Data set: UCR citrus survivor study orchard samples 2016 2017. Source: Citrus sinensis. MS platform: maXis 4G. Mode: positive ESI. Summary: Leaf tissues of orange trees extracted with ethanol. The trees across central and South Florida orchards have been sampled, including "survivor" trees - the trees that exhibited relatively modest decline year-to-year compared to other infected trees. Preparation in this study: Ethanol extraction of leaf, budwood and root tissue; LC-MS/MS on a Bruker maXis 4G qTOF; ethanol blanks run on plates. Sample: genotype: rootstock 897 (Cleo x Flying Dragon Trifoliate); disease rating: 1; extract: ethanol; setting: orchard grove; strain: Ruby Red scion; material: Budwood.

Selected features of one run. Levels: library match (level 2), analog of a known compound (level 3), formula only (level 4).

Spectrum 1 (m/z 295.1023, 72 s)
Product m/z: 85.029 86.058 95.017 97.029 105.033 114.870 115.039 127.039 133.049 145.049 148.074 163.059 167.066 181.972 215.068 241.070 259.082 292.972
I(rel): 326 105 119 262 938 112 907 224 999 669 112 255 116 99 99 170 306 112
annotation: [C4H5O2+] - - - [C7H5O+] - [C5H7O3+] [C6H7O3+] [C5H9O4+] [C6H9O4+] - - - - - [C11H13O6+] - -
Result: Ion formula C11H19O9+; adduct and structure open. May be an in-source fragment.

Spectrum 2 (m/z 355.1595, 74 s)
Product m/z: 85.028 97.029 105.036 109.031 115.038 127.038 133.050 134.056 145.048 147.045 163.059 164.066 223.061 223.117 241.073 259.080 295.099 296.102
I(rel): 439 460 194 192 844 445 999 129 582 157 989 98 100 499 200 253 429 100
annotation: [C4H5O2+] [C5H5O2+] - - [C5H7O3+] [C6H7O3+] [C5H9O4+] - - - [C6H11O5+] - - [C9H19O6+] - [C11H15O7+] - -
Result: C14H27O10+; most likely C14H26O10 as [M+H]+. No structure assigned. Likely class: Organooxygen compounds.

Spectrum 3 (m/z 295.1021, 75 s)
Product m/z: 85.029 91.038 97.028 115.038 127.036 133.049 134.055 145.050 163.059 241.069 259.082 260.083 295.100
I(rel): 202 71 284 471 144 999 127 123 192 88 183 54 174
annotation: [C4H5O2+] [C3H7O3+] [C5H5O2+] [C5H7O3+] - [C5H9O4+] - [C6H9O4+] [C6H11O5+] [C11H13O6+] - - [precursor]
Result: Ion formula C11H19O9+; adduct and structure open. May be an in-source fragment.

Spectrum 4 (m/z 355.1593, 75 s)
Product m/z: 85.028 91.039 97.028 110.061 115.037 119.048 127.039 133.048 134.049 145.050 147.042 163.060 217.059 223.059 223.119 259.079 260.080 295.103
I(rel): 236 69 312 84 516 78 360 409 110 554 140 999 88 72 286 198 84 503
annotation: [C4H5O2+] [C3H7O3+] [C5H5O2+] - - [C8H7O+] [C6H7O3+] [C5H9O4+] - [C6H9O4+] - [C6H11O5+] - [C11H11O5+] - - - [C11H19O9+]
Result: C14H27O10+; most likely C14H26O10 as [M+H]+. No structure assigned. Likely class: Organooxygen compounds.

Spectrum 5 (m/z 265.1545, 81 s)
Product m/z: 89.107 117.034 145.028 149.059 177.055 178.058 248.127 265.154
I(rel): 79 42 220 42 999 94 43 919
annotation: [C4H13N2+] [C8H5O+] [C9H5O2+] [C9H9O2+] [C10H9O3+ feruloyl acylium] - [C14H18NO3+] [precursor]
Result: [M+H]+ of Feruloylputrescine (C14H20N2O3); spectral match. O(C)c1cc(C=CC(=O)NCCCCN)ccc1O Stereochemistry is not determined. Compound class: Cinnamic acids and derivatives.

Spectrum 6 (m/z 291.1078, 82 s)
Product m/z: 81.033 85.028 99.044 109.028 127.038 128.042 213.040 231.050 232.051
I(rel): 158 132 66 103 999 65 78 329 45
annotation: [C5H5O+] [C4H5O2+] [C5H7O2+] [C6H5O2+] [C6H7O3+] - - [C9H11O7+] -
Result: Ion formula C12H19O8+; adduct and structure open. Likely class: Organooxygen compounds.
Possible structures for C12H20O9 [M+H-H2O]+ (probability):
  CC(C)OC1OC(COC(=O)CC(=O)O)C(O)C(O)C1O (in silico), p=0.18
  not listed, p=0.82

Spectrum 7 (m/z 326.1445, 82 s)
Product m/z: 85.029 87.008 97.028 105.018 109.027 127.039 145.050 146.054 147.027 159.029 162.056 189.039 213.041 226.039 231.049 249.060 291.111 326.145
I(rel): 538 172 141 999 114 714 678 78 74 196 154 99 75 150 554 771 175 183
annotation: [C4H5O2+] [C3H3O3+] [C5H5O2+] [C3H5O4+] [C6H5O2+] [C6H7O3+] - - - [C6H7O5+] - - - - [C9H11O7+] [C9H13O8+] - [precursor]
Result: C12H24NO9+; most likely C12H20O9 as [M+NH4]+. No structure assigned. Likely class: Organooxygen compounds.
Possible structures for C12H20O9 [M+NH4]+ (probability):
  CC(C)OC1OC(COC(=O)CC(=O)O)C(O)C(O)C1O (in silico), p=0.09
  CCCOC1OC(COC(=O)CC(=O)O)C(O)C(O)C1O (in silico), p=0.05
  not listed, p=0.86

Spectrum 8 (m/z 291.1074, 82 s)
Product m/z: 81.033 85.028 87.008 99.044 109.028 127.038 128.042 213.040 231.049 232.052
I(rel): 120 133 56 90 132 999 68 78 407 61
annotation: [C5H5O+] [C4H5O2+] [C3H3O3+] [C5H7O2+] [C6H5O2+] [C6H7O3+] - [C9H9O6+] [C9H11O7+] -
Result: Ion formula C12H19O8+; adduct and structure open. Likely class: Organooxygen compounds.
Possible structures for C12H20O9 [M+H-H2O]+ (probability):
  CC(C)OC1OC(COC(=O)CC(=O)O)C(O)C(O)C1O (in silico), p=0.18
  not listed, p=0.82

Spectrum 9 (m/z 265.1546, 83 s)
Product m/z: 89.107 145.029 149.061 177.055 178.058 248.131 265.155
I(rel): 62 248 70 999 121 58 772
annotation: [C4H13N2+] [C9H5O2+] - [C10H9O3+ feruloyl acylium] - - [precursor]
Result: [M+H]+, C14H20N2O3, C(CCN)CNC(=O)C=Cc1ccc(O)c(OC)c1, Feruloylputrescine [level 2]. Belongs to Phenylpropanoids and polyketides / Cinnamic acids and derivatives.

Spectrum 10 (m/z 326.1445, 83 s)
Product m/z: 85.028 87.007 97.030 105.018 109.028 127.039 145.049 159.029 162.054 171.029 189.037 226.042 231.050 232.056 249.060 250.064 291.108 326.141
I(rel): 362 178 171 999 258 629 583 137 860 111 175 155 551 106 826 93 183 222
annotation: [C4H5O2+] [C3H3O3+] - [C3H5O4+] [C6H5O2+] [C6H7O3+] [C6H9O4+] [C6H7O5+] [C9H8NO2+] [C7H7O5+] - - [C9H11O7+] - [C9H13O8+] - - [precursor]
Result: Ion formula C12H24NO9+; adduct and structure open. Likely class: Organooxygen compounds.

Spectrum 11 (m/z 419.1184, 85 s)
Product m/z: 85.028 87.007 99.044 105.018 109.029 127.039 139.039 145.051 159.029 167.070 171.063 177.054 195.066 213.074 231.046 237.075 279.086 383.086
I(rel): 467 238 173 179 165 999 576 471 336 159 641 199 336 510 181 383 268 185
annotation: [C4H5O2+] [C3H3O3+] [C5H7O2+] [C3H5O4+] - [C6H7O3+] [C7H7O3+] - [C6H7O5+] [C9H11O3+] - [C10H9O3+] [C10H11O4+] [C10H13O5+] - [C12H13O5+] [C14H15O6+] -
Result: C17H23O12+; most likely C17H22O12 as [M+H]+. No structure assigned. Likely class: Organooxygen compounds.
Possible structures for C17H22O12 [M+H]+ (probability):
  COc1cc(OC2OC(COC(=O)CC(=O)O)C(O)C(O)C2O)cc(OC)c1O (in silico), p=0.10
  COc1cc(OC2OC(COC(=O)CC(=O)O)C(O)C(O)C2O)cc(O)c1OC (in silico), p=0.03
  not listed, p=0.87

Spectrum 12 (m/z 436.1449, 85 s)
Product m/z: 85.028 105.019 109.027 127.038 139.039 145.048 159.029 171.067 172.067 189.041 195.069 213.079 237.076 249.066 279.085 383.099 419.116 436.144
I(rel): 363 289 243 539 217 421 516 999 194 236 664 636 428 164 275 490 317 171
annotation: [C4H5O2+] - [C6H5O2+] [C6H7O3+] [C7H7O3+] - [C6H7O5+] [C11H9NO+•] - [C10H7NO3+•] - [C13H11NO2+•] [C12H13O5+] - [C14H15O6+] - [C17H23O12+] [precursor]
Result: Ion formula C17H26NO12+; adduct and structure open. Likely class: Organooxygen compounds.

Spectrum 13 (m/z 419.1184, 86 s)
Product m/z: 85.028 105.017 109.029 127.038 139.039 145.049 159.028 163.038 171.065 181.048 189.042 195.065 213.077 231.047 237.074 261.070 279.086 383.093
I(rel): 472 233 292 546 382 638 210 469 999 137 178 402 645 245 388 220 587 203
annotation: [C4H5O2+] [C3H5O4+] [C6H5O2+] - [C7H7O3+] [C6H9O4+] [C6H7O5+] [C9H7O3+] [C8H11O4+] - - [C10H11O4+] - - - - [C14H15O6+] -
Result: C17H23O12+; most likely C17H22O12 as [M+H]+. No structure assigned. Likely class: Organooxygen compounds.
Possible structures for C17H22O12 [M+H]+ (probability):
  COc1cc(OC2OC(COC(=O)CC(=O)O)C(O)C(O)C2O)cc(OC)c1O (in silico), p=0.10
  COc1cc(OC2OC(COC(=O)CC(=O)O)C(O)C(O)C2O)cc(O)c1OC (in silico), p=0.03
  not listed, p=0.87

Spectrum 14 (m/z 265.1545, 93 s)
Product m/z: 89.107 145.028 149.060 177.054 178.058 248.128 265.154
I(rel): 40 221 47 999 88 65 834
annotation: [C4H13N2+] [C9H5O2+] [C9H9O2+] [C10H9O3+ feruloyl acylium] - [C14H18NO3+] [precursor]
Result: Level 2: Feruloylputrescine | C14H20N2O3 | [M+H]+ | COc1cc(C=CC(=O)NCCCCN)ccc1O. Compound class: Cinnamic acids and derivatives.

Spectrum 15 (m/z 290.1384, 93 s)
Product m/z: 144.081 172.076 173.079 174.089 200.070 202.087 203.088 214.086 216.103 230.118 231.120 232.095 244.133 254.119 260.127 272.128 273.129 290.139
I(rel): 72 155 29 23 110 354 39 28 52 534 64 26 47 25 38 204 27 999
annotation: [C10H10N+] [C11H10NO+] - - [C12H10NO2+] - - [C13H12NO2+] - [C14H16NO2+] - - [C15H18NO2+] - [C15H18NO3+] [C16H18NO3+] - [precursor]
Result: C16H20NO4+; most likely C16H19NO4 as [M+H]+. No structure assigned. Likely class: Quinolines and derivatives.

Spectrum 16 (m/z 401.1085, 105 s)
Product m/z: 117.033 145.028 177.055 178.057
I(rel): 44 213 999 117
annotation: [C8H5O+] [C9H5O2+] [C10H9O3+] -
Result: C17H21O11+; most likely C17H20O11 as [M+H]+. No structure assigned.

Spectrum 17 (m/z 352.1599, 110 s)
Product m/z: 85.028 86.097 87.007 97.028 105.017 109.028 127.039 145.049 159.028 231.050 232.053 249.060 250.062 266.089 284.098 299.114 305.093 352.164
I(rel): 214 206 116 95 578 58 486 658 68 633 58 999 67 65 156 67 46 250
annotation: [C4H5O2+] - [C3H3O3+] [C5H5O2+] [C3H5O4+] [C6H5O2+] [C6H7O3+] [C6H9O4+] [C6H7O5+] - - [C9H13O8+] - - [C9H18NO9+] - - -
Result: Ion formula C14H26NO9+; adduct and structure open.

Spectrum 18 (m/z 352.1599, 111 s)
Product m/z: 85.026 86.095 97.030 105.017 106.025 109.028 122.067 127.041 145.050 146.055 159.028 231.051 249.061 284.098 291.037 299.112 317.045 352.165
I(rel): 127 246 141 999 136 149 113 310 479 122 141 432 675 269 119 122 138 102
annotation: - - - [C3H5O4+] - [C6H5O2+] - - [C6H9O4+] - [C6H7O5+] - [C9H13O8+] [C9H18NO9+] - [C14H19O7+] - -
Result: Ion formula C14H26NO9+; adduct and structure open.

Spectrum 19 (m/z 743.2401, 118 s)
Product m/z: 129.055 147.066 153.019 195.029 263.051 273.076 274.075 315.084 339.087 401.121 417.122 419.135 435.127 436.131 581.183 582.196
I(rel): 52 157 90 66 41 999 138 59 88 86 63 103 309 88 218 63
annotation: - [C6H11O4+] - [C9H7O5+] - [C15H13O5+] - - [C19H15O6+] [C21H21O8+] [C14H25O14+] - [C21H23O10+] - - -
Result: C33H43O19+; most likely C33H42O19 as [M+H]+. No structure assigned. Likely class: Flavonoids.

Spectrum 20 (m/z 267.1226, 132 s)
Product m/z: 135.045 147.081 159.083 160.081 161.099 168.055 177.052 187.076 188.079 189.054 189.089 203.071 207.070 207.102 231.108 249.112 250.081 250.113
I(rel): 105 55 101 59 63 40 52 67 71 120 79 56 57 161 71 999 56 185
annotation: - - - - - - - [C12H11O2+] - [C11H9O3+] - [C12H11O3+] - - - [C14H17O4+] - -
Result: Ion formula C14H19O5+; adduct and structure open. May be an in-source fragment.

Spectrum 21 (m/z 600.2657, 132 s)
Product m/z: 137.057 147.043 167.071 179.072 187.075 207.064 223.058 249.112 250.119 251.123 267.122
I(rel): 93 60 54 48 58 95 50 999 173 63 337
annotation: - [C9H7O2+] - - [C12H11O2+] [C11H11O4+] - [C14H17O4+] [C14H18O4+•] - [C14H19O5+]
Result: Lyoniresinol 9'-glucoside, COc1cc(C2c3c(cc(OC)c(O)c3OC)CC(CO)C2COC2OC(CO)C(O)C(O)C2O)cc(OC)c1O or a close isomer (C28H38O13, [M+NH4]+). Likely class: Lignan glycosides.
Possible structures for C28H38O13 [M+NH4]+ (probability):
  Lyoniresinol 9'-glucoside, COc1cc(C2c3c(cc(OC)c(O)c3OC)CC(CO)C2COC2OC(CO)C(O)C(O)C2O)cc(OC)c1O, p=0.35
  Lyoniresinol 9-glucoside, COc1cc(C2c3c(cc(OC)c(O)c3OC)CC(COC3OC(CO)C(O)C(O)C3O)C2CO)cc(OC)c1O, p=0.19
  COc1cc(C2c3c(cc(OC)c(OC)c3O)CC(COC3OC(CO)C(O)C(O)C3O)C2CO)cc(O)c1OC, p=0.10
  COc1cc(C2c3c(cc(OC)c(OC)c3O)CC(CO)C2COC2OC(CO)C(O)C(O)C2O)cc(OC)c1O, p=0.08
  not listed, p=0.28

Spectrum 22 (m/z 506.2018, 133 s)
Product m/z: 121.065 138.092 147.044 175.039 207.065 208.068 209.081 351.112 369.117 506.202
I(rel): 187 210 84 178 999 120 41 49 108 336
annotation: [C8H9O+] [C8H12NO+] [C9H7O2+] [C10H7O3+] [C11H11O4+] - - - [C17H21O9+] [precursor]
Result: C25H32NO10+; most likely C25H31NO10 as [M+H]+. No structure assigned.
Possible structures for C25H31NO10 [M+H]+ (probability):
  COc1cc(C=CC(=O)OCC2OC(Oc3ccc(CCN)cc3)C(O)C(O)C2O)cc(OC)c1O (in silico), p=0.19
  not listed, p=0.81

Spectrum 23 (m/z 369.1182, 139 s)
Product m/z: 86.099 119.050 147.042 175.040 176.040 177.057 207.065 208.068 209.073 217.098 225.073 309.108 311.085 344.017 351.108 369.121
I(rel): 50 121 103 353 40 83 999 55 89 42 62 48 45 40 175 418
annotation: - [C8H7O+] - - - - [C11H11O4+] - - - - - - - - [precursor]
Result: Ion formula C17H21O9+; adduct and structure open. Likely class: Cinnamic acids and derivatives.

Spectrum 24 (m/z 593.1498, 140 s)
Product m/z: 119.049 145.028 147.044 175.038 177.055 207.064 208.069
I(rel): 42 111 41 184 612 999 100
annotation: [C8H7O+] [C9H5O2+] [C9H7O2+] [C10H7O3+] [C10H9O3+] [C11H11O4+] -
Result: Ion formula C27H29O15+; adduct and structure open. Likely class: Organooxygen compounds.

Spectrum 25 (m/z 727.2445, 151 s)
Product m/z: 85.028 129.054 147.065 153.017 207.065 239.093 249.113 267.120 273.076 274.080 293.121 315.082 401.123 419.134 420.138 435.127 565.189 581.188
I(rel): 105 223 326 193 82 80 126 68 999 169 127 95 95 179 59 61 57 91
annotation: [C4H5O2+] [C6H9O3+] [C6H11O4+] [C7H5O4+] [C11H11O4+] - - - [C15H13O5+] - [C12H21O8+] - [C21H21O8+] [C21H23O9+] - [C21H23O10+] [C27H33O13+] -
Result: C33H43O18+; most likely C33H42O18 as [M+H]+. No structure assigned. Likely class: Flavonoids.
Possible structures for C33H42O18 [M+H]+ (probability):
  Naringin 6''-rhamnoside, CC1OC(OCC2OC(Oc3cc(O)c4c(c3)OC(c3ccc(O)cc3)CC4=O)C(OC3OC(C)C(O)C(O)C3O)C(O)C2O)C(O)C(O)C1O, p=0.16
  CC1OC(OC2C(OC3C(Oc4cc(O)c5c(c4)OC(c4ccc(O)cc4)CC5=O)OC(CO)C(O)C3O)OC(C)C(O)C2O)C(O)C(O)C1O (in silico), p=0.04
  not listed, p=0.80

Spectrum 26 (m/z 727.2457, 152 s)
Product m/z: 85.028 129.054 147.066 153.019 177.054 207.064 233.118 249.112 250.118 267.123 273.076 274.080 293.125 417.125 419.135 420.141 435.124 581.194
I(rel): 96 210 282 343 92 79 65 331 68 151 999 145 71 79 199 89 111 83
annotation: [C4H5O2+] [C6H9O3+] - - [C10H9O3+] - - [C14H17O4+] - [C14H19O5+] [C15H13O5+] - - - - - - -
Result: C33H43O18+; most likely C33H42O18 as [M+H]+. No structure assigned. Likely class: Flavonoids.
Possible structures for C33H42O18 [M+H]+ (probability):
  Naringin 6''-rhamnoside, CC1OC(OCC2OC(Oc3cc(O)c4c(c3)OC(c3ccc(O)cc3)CC4=O)C(OC3OC(C)C(O)C(O)C3O)C(O)C2O)C(O)C(O)C1O, p=0.16
  CC1OC(OC2C(OC3C(Oc4cc(O)c5c(c4)OC(c4ccc(O)cc4)CC5=O)OC(CO)C(O)C3O)OC(C)C(O)C2O)C(O)C(O)C1O (in silico), p=0.04
  not listed, p=0.80

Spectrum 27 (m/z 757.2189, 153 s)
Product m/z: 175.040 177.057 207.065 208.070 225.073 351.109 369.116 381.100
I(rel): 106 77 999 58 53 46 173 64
annotation: - - [C11H11O4+] - - - [C17H21O9+] -
Result: Ion formula C33H41O20+; adduct and structure open.

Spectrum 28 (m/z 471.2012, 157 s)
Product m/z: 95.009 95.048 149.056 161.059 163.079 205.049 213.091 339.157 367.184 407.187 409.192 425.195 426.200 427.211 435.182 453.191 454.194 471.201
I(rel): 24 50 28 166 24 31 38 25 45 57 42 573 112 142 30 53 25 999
annotation: - [C6H7O+] - [C10H9O2+] - [C11H9O4+] [C14H13O2+] - - - - [C25H29O6+] - [C25H31O6+] - [C26H29O7+] - [precursor]
Result: Limonin, CC1(C)OC2CC(=O)OCC23C1CC(=O)C1(C)C3CCC2(C)C(c3ccoc3)OC(=O)C3OC321 or a close isomer (C26H30O8, [M+H]+).
Possible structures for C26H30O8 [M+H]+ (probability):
  Limonin, CC1(C)OC2CC(=O)OCC23C1CC(=O)C1(C)C3CCC2(C)C(c3ccoc3)OC(=O)C3OC321, p=0.40
  not listed, p=0.60

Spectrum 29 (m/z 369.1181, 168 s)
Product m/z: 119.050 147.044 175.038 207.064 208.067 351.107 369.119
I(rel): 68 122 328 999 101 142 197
annotation: - [C9H7O2+] [C10H7O3+] [C11H11O4+] - [C17H19O8+] [precursor]
Result: Ion formula C17H21O9+; adduct and structure open. Likely class: Cinnamic acids and derivatives.
